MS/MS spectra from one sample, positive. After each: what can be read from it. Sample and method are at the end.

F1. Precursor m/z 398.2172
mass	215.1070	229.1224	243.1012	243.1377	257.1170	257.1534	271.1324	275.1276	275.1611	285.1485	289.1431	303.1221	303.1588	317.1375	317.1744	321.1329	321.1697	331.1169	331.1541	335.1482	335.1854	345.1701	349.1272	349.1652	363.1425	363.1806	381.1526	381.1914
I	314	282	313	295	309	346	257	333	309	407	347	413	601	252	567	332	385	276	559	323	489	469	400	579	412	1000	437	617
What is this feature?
Ion C20H32NO7+, likely [M+NH4]+ of C20H28O7; structure open. RT 7.4 min.
Annotated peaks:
  215.1070 C14H15O2+
  257.1534 C17H21O2+
  271.1324 C17H19O3+
  285.1485 C18H21O3+
  289.1431 C17H21O4+
  303.1221 C17H19O5+ loss of C3H13NO2
  303.1588 C18H23O4+ loss of C2H9NO3
  317.1375 C18H21O5+ loss of C2H11NO2
  317.1744 C19H25O4+ loss of CH7NO3
  321.1329 C17H21O6+ loss of C3H11NO
  321.1697 C18H25O5+ loss of C2H7NO2
  331.1541 C19H23O5+ loss of CH9NO2
  335.1482 C18H23O6+ loss of C2H9NO
  335.1854 C19H27O5+ loss of CH5NO2
  345.1701 C20H25O5+ loss of 2 H2O + NH3
  349.1652 C19H25O6+ loss of CH7NO
  363.1806 C20H27O6+ loss of H2O + NH3
  381.1914 C20H29O7+ loss of NH3

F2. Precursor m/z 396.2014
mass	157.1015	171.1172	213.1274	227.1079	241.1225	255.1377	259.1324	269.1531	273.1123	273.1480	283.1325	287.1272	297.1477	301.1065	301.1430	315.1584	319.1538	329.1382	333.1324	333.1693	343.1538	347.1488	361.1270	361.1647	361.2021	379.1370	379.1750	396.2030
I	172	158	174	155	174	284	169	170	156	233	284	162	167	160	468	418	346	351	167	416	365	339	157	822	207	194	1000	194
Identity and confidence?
Ion C20H30NO7+, likely [M+NH4]+ of C20H26O7; structure open. RT 7.1 min.
Annotated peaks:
  157.1015 C12H13+
  171.1172 C13H15+
  213.1274 C15H17O+
  255.1377 C17H19O2+
  259.1324 C16H19O3+
  269.1531 C18H21O2+
  273.1480 C17H21O3+
  283.1325 C18H19O3+
  287.1272 C17H19O4+
  297.1477 C19H21O3+ loss of CH9NO4
  301.1065 C17H17O5+ loss of C3H13NO2
  301.1430 C18H21O4+ loss of C2H9NO3
  315.1584 C19H23O4+ loss of CH7NO3
  319.1538 C18H23O5+ loss of C2H7NO2
  329.1382 C19H21O5+ loss of CH9NO2
  333.1324 C18H21O6+ loss of C2H9NO
  333.1693 C19H25O5+ loss of CH5NO2
  343.1538 C20H23O5+ loss of 2 H2O + NH3
  347.1488 C19H23O6+ loss of CH7NO
  361.1647 C20H25O6+ loss of H2O + NH3
  379.1750 C20H27O7+ loss of NH3
  396.2030 C20H30NO7+ (precursor)

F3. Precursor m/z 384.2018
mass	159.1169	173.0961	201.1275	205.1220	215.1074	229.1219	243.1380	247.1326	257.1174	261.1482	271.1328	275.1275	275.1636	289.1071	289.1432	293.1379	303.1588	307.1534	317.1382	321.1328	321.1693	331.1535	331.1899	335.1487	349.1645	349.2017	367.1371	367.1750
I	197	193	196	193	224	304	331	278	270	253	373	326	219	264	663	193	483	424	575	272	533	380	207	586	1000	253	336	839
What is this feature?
Ion C19H30NO7+, likely [M+NH4]+ of C19H26O7; structure open. RT 7.2 min.
Annotated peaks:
  159.1169 C12H15+
  173.0961 C12H13O+
  201.1275 C14H17O+
  205.1220 C13H17O2+
  243.1380 C16H19O2+
  247.1326 C15H19O3+
  257.1174 C16H17O3+
  261.1482 C16H21O3+
  271.1328 C17H19O3+
  275.1275 C16H19O4+
  275.1636 C17H23O3+
  289.1071 C16H17O5+ loss of C3H13NO2
  289.1432 C17H21O4+ loss of C2H9NO3
  293.1379 C16H21O5+ loss of C3H9NO2
  303.1588 C18H23O4+ loss of CH7NO3
  307.1534 C17H23O5+ loss of C2H7NO2
  317.1382 C18H21O5+ loss of CH9NO2
  321.1328 C17H21O6+ loss of C2H9NO
  321.1693 C18H25O5+ loss of CH5NO2
  331.1535 C19H23O5+ loss of 2 H2O + NH3
  335.1487 C18H23O6+ loss of CH7NO
  349.1645 C19H25O6+ loss of H2O + NH3
  367.1750 C19H27O7+ loss of NH3

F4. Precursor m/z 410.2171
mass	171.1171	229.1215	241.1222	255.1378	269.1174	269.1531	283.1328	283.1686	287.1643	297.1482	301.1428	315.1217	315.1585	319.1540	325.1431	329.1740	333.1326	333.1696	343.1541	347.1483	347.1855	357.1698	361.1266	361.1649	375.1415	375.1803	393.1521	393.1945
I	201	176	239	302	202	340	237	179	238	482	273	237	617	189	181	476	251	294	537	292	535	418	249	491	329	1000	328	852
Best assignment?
Ion C21H32NO7+, likely [M+NH4]+ of C21H28O7; structure open. RT 7.6 min.
Annotated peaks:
  171.1171 C13H15+
  229.1215 C15H17O2+
  269.1531 C18H21O2+
  283.1328 C18H19O3+
  283.1686 C19H23O2+
  287.1643 C18H23O3+
  297.1482 C19H21O3+
  301.1428 C18H21O4+
  315.1217 C18H19O5+ loss of C3H13NO2
  315.1585 C19H23O4+ loss of C2H9NO3
  319.1540 C18H23O5+ loss of C3H9NO2
  325.1431 C20H21O4+ loss of CH11NO3
  329.1740 C20H25O4+ loss of CH7NO3
  333.1326 C18H21O6+ loss of C3H11NO
  333.1696 C19H25O5+ loss of C2H7NO2
  343.1541 C20H23O5+ loss of CH9NO2
  347.1483 C19H23O6+ loss of C2H9NO
  347.1855 C20H27O5+ loss of CH5NO2
  357.1698 C21H25O5+ loss of 2 H2O + NH3
  361.1649 C20H25O6+ loss of CH7NO
  375.1803 C21H27O6+ loss of H2O + NH3

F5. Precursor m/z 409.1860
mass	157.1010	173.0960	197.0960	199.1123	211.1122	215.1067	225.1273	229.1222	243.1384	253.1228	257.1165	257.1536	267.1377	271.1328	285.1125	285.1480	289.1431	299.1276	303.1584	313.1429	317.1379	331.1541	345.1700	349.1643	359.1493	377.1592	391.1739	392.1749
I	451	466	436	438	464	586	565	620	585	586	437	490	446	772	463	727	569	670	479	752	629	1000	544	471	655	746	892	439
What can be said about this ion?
Unassigned. RT 7.3 min.

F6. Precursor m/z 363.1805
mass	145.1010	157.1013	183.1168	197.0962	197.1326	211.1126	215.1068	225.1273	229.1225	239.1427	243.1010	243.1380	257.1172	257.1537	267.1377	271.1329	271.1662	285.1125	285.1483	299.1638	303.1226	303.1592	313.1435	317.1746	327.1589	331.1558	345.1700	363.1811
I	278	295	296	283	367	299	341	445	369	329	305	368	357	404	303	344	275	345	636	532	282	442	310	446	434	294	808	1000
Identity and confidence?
Ion formula C20H27O6+; adduct and structure open. RT 7.2 min.
Annotated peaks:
  145.1010 C11H13+
  157.1013 C12H13+
  183.1168 C14H15+
  197.0962 C14H13O+
  197.1326 C15H17+
  211.1126 C15H15O+
  215.1068 C14H15O2+
  225.1273 C16H17O+
  229.1225 C15H17O2+
  239.1427 C17H19O+
  243.1010 C15H15O3+
  243.1380 C16H19O2+
  257.1172 C16H17O3+
  257.1537 C17H21O2+
  267.1377 C18H19O2+ loss of C2H8O4
  271.1329 C17H19O3+ loss of C3H8O3
  285.1125 C17H17O4+ loss of C3H10O2
  285.1483 C18H21O3+ loss of C2H6O3
  299.1638 C19H23O3+ loss of CH2O2 + H2O
  303.1226 C17H19O5+ loss of C3H8O
  303.1592 C18H23O4+ loss of C2H4O2
  313.1435 C19H21O4+ loss of CH6O2
  317.1746 C19H25O4+ loss of CH2O2
  327.1589 C20H23O4+ loss of 2 H2O
  345.1700 C20H25O5+ loss of H2O
  363.1811 C20H27O6+ (precursor)

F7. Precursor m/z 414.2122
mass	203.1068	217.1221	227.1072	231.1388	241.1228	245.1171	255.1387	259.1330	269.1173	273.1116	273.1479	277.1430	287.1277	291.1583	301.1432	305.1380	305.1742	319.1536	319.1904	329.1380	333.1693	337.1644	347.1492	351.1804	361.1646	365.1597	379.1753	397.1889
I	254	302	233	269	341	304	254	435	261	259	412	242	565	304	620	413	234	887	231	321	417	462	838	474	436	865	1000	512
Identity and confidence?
Ion C20H32NO8+, likely [M+NH4]+ of C20H28O8; structure open. RT 7.4 min.
Annotated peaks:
  203.1068 C13H15O2+
  217.1221 C14H17O2+
  227.1072 C15H15O2+
  231.1388 C15H19O2+
  255.1387 C17H19O2+
  269.1173 C17H17O3+
  273.1479 C17H21O3+
  277.1430 C16H21O4+
  287.1277 C17H19O4+
  291.1583 C17H23O4+
  301.1432 C18H21O4+
  305.1380 C17H21O5+
  305.1742 C18H25O4+
  319.1536 C18H23O5+ loss of C2H9NO3
  319.1904 C19H27O4+ loss of CH5NO4
  329.1380 C19H21O5+ loss of CH11NO3
  333.1693 C19H25O5+ loss of CH7NO3
  337.1644 C18H25O6+ loss of C2H7NO2
  347.1492 C19H23O6+ loss of CH9NO2
  351.1804 C19H27O6+ loss of CH5NO2
  361.1646 C20H25O6+ loss of 2 H2O + NH3
  365.1597 C19H25O7+ loss of CH7NO
  379.1753 C20H27O7+ loss of H2O + NH3

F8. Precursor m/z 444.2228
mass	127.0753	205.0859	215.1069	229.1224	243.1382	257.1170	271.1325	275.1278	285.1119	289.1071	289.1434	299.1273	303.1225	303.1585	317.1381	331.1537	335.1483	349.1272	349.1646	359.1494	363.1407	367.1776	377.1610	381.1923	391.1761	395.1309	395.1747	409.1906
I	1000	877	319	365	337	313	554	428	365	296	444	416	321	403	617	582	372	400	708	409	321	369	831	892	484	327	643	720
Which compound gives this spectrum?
Ion C21H34NO9+, likely [M+NH4]+ of C21H30O9; structure open. RT 7.3 min.
Annotated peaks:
  127.0753 C7H11O2+
  205.0859 C12H13O3+
  215.1069 C14H15O2+
  229.1224 C15H17O2+
  243.1382 C16H19O2+
  299.1273 C18H19O4+
  303.1585 C18H23O4+
  317.1381 C18H21O5+
  331.1537 C19H23O5+
  335.1483 C18H23O6+
  349.1272 C18H21O7+ loss of C3H13NO2
  349.1646 C19H25O6+ loss of C2H9NO3
  359.1494 C20H23O6+ loss of CH11NO3
  377.1610 C20H25O7+ loss of CH9NO2
  381.1923 C20H29O7+ loss of CH5NO2
  391.1761 C21H27O7+ loss of 2 H2O + NH3

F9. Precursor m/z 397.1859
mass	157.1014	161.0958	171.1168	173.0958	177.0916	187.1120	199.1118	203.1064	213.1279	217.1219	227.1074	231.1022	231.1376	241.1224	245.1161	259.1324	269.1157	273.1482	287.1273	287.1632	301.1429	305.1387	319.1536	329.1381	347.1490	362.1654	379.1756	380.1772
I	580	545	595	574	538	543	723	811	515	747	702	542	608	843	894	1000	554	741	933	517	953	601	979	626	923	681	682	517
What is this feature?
Ion formula C20H29O8+; adduct and structure open. Possibly an in-source product of F7. RT 7.4 min.
Annotated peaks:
  157.1014 C12H13+
  161.0958 C11H13O+
  171.1168 C13H15+
  173.0958 C12H13O+
  177.0916 C11H13O2+
  187.1120 C13H15O+
  199.1118 C14H15O+
  203.1064 C13H15O2+
  213.1279 C15H17O+
  217.1219 C14H17O2+
  231.1022 C14H15O3+
  231.1376 C15H19O2+
  245.1161 C15H17O3+
  259.1324 C16H19O3+
  273.1482 C17H21O3+
  287.1273 C17H19O4+
  287.1632 C18H23O3+
  301.1429 C18H21O4+ loss of C2H8O4
  305.1387 C17H21O5+ loss of C3H8O3
  319.1536 C18H23O5+ loss of C2H6O3
  329.1381 C19H21O5+ loss of CH8O3
  347.1490 C19H23O6+ loss of CH6O2
  379.1756 C20H27O7+ loss of H2O

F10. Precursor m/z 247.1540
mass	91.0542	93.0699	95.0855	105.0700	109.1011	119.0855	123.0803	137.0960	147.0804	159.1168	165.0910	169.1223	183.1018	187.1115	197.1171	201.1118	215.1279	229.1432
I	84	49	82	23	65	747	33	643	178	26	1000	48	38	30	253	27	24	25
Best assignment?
Ion C12H23O5+, likely [M+H]+ of C12H22O5; structure open. RT 7.1 min.
Annotated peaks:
  91.0542 C7H7+
  93.0699 C7H9+
  95.0855 C7H11+
  109.1011 C8H13+
  119.0855 C9H11+
  137.0960 C9H13O+
  147.0804 C10H11O+
  165.0910 C10H13O2+ loss of C2H10O3
  169.1223 C10H17O2+ loss of C2H6O3
  197.1171 C11H17O3+ loss of CH6O2

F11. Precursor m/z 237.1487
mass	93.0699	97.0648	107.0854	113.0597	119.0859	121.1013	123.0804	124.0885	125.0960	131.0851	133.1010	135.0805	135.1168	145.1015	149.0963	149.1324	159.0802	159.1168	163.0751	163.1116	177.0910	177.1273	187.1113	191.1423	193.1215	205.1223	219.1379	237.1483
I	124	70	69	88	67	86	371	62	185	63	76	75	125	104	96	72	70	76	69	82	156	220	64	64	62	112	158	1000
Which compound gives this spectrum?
Ion C14H21O3+, likely [M+H]+ of C14H20O3; structure open. RT 7.6 min.
Annotated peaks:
  93.0699 C7H9+
  97.0648 C6H9O+
  107.0854 C8H11+
  113.0597 C6H9O2+
  119.0859 C9H11+
  121.1013 C9H13+
  123.0804 C8H11O+
  125.0960 C8H13O+
  131.0851 C10H11+
  133.1010 C10H13+
  135.0805 C9H11O+
  135.1168 C10H15+
  145.1015 C11H13+ loss of C3H8O3
  149.0963 C10H13O+ loss of C4H8O2
  149.1324 C11H17+ loss of C3H4O3
  159.0802 C11H11O+ loss of C3H10O2
  159.1168 C12H15+ loss of C2H6O3
  163.0751 C10H11O2+ loss of C4H10O
  163.1116 C11H15O+ loss of C3H6O2
  177.0910 C11H13O2+ loss of C3H8O
  177.1273 C12H17O+ loss of C2H4O2
  187.1113 C13H15O+ loss of CH6O2
  191.1423 C13H19O+ loss of CH2O2
  193.1215 C12H17O2+ loss of C2H4O
  205.1223 C13H17O2+ loss of CH4O
  219.1379 C14H19O2+ loss of H2O
  237.1483 C14H21O3+ (precursor)

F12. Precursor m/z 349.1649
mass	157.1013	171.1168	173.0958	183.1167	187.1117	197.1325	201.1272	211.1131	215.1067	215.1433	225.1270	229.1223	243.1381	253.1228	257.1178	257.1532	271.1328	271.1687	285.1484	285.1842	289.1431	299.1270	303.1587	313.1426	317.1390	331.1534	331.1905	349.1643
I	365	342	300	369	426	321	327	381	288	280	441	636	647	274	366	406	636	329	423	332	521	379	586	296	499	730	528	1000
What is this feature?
Ion formula C19H25O6+; adduct and structure open. RT 7.5 min.
Annotated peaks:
  157.1013 C12H13+
  171.1168 C13H15+
  173.0958 C12H13O+
  183.1167 C14H15+
  187.1117 C13H15O+
  197.1325 C15H17+
  201.1272 C14H17O+
  215.1067 C14H15O2+
  215.1433 C15H19O+
  225.1270 C16H17O+
  229.1223 C15H17O2+
  243.1381 C16H19O2+
  253.1228 C17H17O2+ loss of C2H8O4
  257.1178 C16H17O3+ loss of C3H8O3
  257.1532 C17H21O2+ loss of C2H4O4
  271.1328 C17H19O3+ loss of C2H6O3
  271.1687 C18H23O2+ loss of CH2O4
  285.1484 C18H21O3+ loss of CH2O2 + H2O
  289.1431 C17H21O4+ loss of C2H4O2
  299.1270 C18H19O4+ loss of CH6O2
  303.1587 C18H23O4+ loss of CH2O2
  313.1426 C19H21O4+ loss of 2 H2O
  317.1390 C18H21O5+ loss of CH4O
  331.1534 C19H23O5+ loss of H2O
  349.1643 C19H25O6+ (precursor)

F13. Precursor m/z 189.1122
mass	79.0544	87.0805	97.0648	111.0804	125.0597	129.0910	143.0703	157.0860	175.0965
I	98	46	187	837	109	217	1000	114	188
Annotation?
Ion C9H17O4+, likely [M+H]+ of C9H16O4; structure open. RT 7.1 min.
Annotated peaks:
  79.0544 C6H7+
  87.0805 C5H11O+
  97.0648 C6H9O+ loss of C3H8O3
  111.0804 C7H11O+ loss of C2H6O3
  125.0597 C7H9O2+ loss of C2H8O2
  129.0910 C7H13O2+ loss of C2H4O2
  143.0703 C7H11O3+ loss of C2H6O
  157.0860 C8H13O3+ loss of CH4O
  175.0965 C8H15O4+ loss of CH2

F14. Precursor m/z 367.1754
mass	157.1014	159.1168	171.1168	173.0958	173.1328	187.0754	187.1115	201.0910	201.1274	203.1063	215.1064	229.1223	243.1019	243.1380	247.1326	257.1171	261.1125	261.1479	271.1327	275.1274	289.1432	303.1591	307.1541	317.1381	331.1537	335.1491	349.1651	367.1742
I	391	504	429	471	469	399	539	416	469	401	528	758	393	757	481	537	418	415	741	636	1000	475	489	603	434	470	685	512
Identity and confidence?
Ion formula C19H27O7+; adduct and structure open. RT 7.1 min.
Annotated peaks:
  157.1014 C12H13+
  159.1168 C12H15+
  171.1168 C13H15+
  173.0958 C12H13O+
  173.1328 C13H17+
  187.0754 C12H11O2+
  187.1115 C13H15O+
  201.0910 C13H13O2+
  201.1274 C14H17O+
  203.1063 C13H15O2+
  215.1064 C14H15O2+
  229.1223 C15H17O2+
  243.1380 C16H19O2+
  247.1326 C15H19O3+
  257.1171 C16H17O3+
  261.1125 C15H17O4+
  261.1479 C16H21O3+
  271.1327 C17H19O3+ loss of C2H8O4
  275.1274 C16H19O4+ loss of C3H8O3
  289.1432 C17H21O4+ loss of C2H6O3
  303.1591 C18H23O4+ loss of CH2O2 + H2O
  307.1541 C17H23O5+ loss of C2H4O2
  317.1381 C18H21O5+ loss of CH6O2
  331.1537 C19H23O5+ loss of 2 H2O
  335.1491 C18H23O6+ loss of CH4O
  349.1651 C19H25O6+ loss of H2O
  367.1742 C19H27O7+ (precursor)

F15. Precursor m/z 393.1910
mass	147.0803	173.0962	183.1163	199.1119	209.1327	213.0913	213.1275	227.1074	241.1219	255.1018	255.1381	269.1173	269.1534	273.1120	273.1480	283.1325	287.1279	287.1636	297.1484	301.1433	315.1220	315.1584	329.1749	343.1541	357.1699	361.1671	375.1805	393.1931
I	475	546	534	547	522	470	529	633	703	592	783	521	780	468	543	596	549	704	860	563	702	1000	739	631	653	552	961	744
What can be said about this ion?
Ion formula C21H29O7+; adduct and structure open. RT 7.1 min.
Annotated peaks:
  147.0803 C10H11O+
  173.0962 C12H13O+
  183.1163 C14H15+
  199.1119 C14H15O+
  209.1327 C16H17+
  213.0913 C14H13O2+
  213.1275 C15H17O+
  227.1074 C15H15O2+
  241.1219 C16H17O2+
  255.1381 C17H19O2+
  269.1534 C18H21O2+
  273.1120 C16H17O4+
  273.1480 C17H21O3+
  283.1325 C18H19O3+
  287.1279 C17H19O4+
  287.1636 C18H23O3+
  297.1484 C19H21O3+ loss of C2H8O4
  301.1433 C18H21O4+ loss of C3H8O3
  315.1220 C18H19O5+ loss of C3H10O2
  315.1584 C19H23O4+ loss of C2H6O3
  329.1749 C20H25O4+ loss of CH2O2 + H2O
  343.1541 C20H23O5+ loss of CH6O2
  357.1699 C21H25O5+ loss of 2 H2O
  375.1805 C21H27O6+ loss of H2O
  393.1931 C21H29O7+ (precursor)

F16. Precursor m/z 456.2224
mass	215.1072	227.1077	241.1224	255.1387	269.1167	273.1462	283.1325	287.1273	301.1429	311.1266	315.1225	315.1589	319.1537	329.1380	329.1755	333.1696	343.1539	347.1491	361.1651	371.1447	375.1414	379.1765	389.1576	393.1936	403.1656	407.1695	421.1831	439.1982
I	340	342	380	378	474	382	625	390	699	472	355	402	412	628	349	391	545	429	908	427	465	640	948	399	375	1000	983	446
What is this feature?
Ion formula C22H34NO9+; adduct and structure open. RT 7.6 min.
Annotated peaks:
  215.1072 C14H15O2+
  241.1224 C16H17O2+
  311.1266 C19H19O4+
  315.1589 C19H23O4+
  319.1537 C18H23O5+
  329.1380 C19H21O5+
  329.1755 C20H25O4+
  333.1696 C19H25O5+
  343.1539 C20H23O5+
  347.1491 C19H23O6+
  361.1651 C20H25O6+ loss of C2H9NO3
  379.1765 C20H27O7+ loss of C2H7NO2
  407.1695 C21H27O8+ loss of CH7NO
  439.1982 C22H31O9+ loss of NH3

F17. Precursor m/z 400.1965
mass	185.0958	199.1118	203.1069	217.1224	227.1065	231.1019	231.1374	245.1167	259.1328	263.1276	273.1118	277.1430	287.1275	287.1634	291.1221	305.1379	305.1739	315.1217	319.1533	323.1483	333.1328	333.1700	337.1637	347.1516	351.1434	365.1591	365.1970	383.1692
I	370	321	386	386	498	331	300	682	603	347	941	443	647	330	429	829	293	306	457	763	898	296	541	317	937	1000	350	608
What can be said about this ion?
Ion C19H30NO8+, likely [M+NH4]+ of C19H26O8; structure open. RT 7.4 min.
Annotated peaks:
  185.0958 C13H13O+
  199.1118 C14H15O+
  203.1069 C13H15O2+
  217.1224 C14H17O2+
  231.1374 C15H19O2+
  259.1328 C16H19O3+
  263.1276 C15H19O4+
  273.1118 C16H17O4+
  277.1430 C16H21O4+
  287.1275 C17H19O4+
  287.1634 C18H23O3+
  291.1221 C16H19O5+
  305.1379 C17H21O5+ loss of C2H9NO3
  305.1739 C18H25O4+ loss of CH5NO4
  315.1217 C18H19O5+ loss of CH11NO3
  319.1533 C18H23O5+ loss of CH7NO3
  323.1483 C17H23O6+ loss of C2H7NO2
  333.1328 C18H21O6+ loss of CH9NO2
  337.1637 C18H25O6+ loss of CH5NO2
  351.1434 C18H23O7+ loss of CH7NO
  365.1591 C19H25O7+ loss of H2O + NH3
  383.1692 C19H27O8+ loss of NH3

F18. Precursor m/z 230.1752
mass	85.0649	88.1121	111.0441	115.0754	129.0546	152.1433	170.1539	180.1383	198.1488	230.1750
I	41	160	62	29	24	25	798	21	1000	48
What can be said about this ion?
Ion C12H24NO3+, likely [M+H]+ of C12H23NO3; structure open. RT 7.1 min.
Annotated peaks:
  85.0649 C5H9O+
  88.1121 C5H14N+
  111.0441 C6H7O2+
  170.1539 C10H20NO+ loss of C2H4O2
  198.1488 C11H20NO2+ loss of CH4O
  230.1750 C12H24NO3+ (precursor)

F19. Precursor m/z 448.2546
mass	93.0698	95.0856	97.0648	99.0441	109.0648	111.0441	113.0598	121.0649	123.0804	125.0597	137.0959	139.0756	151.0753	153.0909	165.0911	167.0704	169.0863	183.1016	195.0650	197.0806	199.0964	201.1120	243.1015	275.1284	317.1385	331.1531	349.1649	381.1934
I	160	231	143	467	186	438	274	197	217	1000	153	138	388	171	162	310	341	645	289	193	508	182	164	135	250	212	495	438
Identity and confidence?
Ion C21H38NO9+, likely [M+NH4]+ of C21H34O9; structure open. RT 7.4 min.
Annotated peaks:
  93.0698 C7H9+
  95.0856 C7H11+
  97.0648 C6H9O+
  99.0441 C5H7O2+
  109.0648 C7H9O+
  111.0441 C6H7O2+
  113.0598 C6H9O2+
  121.0649 C8H9O+
  123.0804 C8H11O+
  125.0597 C7H9O2+
  137.0959 C9H13O+
  139.0756 C8H11O2+
  151.0753 C9H11O2+
  153.0909 C9H13O2+
  165.0911 C10H13O2+
  167.0704 C9H11O3+
  169.0863 C9H13O3+
  183.1016 C10H15O3+
  195.0650 C10H11O4+
  197.0806 C10H13O4+
  199.0964 C10H15O4+
  201.1120 C10H17O4+
  243.1015 C15H15O3+
  317.1385 C18H21O5+
  331.1531 C19H23O5+
  349.1649 C19H25O6+ loss of C2H13NO3

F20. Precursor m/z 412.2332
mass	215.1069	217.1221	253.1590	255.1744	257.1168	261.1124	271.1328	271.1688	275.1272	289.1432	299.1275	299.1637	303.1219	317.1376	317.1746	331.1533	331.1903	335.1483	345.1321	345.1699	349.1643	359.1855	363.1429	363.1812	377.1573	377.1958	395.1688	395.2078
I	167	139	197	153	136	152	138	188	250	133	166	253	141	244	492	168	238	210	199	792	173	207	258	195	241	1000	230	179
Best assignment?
Ion C21H34NO7+, likely [M+NH4]+ of C21H30O7; structure open. RT 7.5 min.
Annotated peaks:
  215.1069 C14H15O2+
  217.1221 C14H17O2+
  253.1590 C18H21O+
  255.1744 C18H23O+
  271.1688 C18H23O2+
  299.1275 C18H19O4+
  299.1637 C19H23O3+
  317.1376 C18H21O5+ loss of C3H13NO2
  317.1746 C19H25O4+ loss of C2H9NO3
  331.1533 C19H23O5+ loss of C2H11NO2
  331.1903 C20H27O4+ loss of CH7NO3
  335.1483 C18H23O6+ loss of C3H11NO
  345.1699 C20H25O5+ loss of CH9NO2
  349.1643 C19H25O6+ loss of C2H9NO
  359.1855 C21H27O5+ loss of 2 H2O + NH3
  363.1812 C20H27O6+ loss of CH7NO
  377.1958 C21H29O6+ loss of H2O + NH3
  395.2078 C21H31O7+ loss of NH3

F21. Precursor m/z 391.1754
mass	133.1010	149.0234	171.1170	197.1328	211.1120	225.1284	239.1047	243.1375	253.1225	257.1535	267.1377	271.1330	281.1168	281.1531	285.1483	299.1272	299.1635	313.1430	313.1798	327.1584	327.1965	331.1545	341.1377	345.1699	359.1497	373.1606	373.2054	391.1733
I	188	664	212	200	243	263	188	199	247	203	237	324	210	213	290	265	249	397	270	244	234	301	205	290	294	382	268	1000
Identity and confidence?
Ion formula C21H27O7+; adduct and structure open. RT 7.6 min.
Annotated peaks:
  133.1010 C10H13+
  149.0234 C8H5O3+
  171.1170 C13H15+
  197.1328 C15H17+
  211.1120 C15H15O+
  225.1284 C16H17O+
  243.1375 C16H19O2+
  253.1225 C17H17O2+
  257.1535 C17H21O2+
  267.1377 C18H19O2+
  271.1330 C17H19O3+
  281.1168 C18H17O3+
  281.1531 C19H21O2+
  285.1483 C18H21O3+
  299.1272 C18H19O4+ loss of C3H8O3
  299.1635 C19H23O3+ loss of C2H4O4
  313.1430 C19H21O4+ loss of C2H6O3
  313.1798 C20H25O3+ loss of CH2O4
  327.1584 C20H23O4+ loss of CH2O2 + H2O
  331.1545 C19H23O5+ loss of C2H4O2
  341.1377 C20H21O5+ loss of CH6O2
  345.1699 C20H25O5+ loss of CH2O2
  359.1497 C20H23O6+ loss of CH4O
  391.1733 C21H27O7+ (precursor)

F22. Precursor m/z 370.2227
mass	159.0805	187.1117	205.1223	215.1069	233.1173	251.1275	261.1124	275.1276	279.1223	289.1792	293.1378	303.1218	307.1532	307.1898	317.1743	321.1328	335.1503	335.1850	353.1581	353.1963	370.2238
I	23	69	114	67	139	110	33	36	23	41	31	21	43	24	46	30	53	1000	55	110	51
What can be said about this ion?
Ion C19H32NO6+, likely [M+NH4]+ of C19H28O6; structure open. RT 7.4 min.
Annotated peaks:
  187.1117 C13H15O+
  205.1223 C13H17O2+
  251.1275 C14H19O4+
  289.1792 C18H25O3+ loss of CH7NO3
  307.1532 C17H23O5+ loss of C2H9NO
  317.1743 C19H25O4+ loss of 2 H2O + NH3
  335.1850 C19H27O5+ loss of H2O + NH3
  353.1963 C19H29O6+ loss of NH3
  370.2238 C19H32NO6+ (precursor)

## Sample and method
Source given for the study: environmental samples
MS platform: Q Exactive
Preparation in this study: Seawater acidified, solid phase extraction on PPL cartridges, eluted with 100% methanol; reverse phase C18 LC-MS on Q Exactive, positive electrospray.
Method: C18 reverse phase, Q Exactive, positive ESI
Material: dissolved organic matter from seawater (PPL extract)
Extract: solid phase extraction (PPL), methanol
Title: Lab ETNP 2017 and 2018
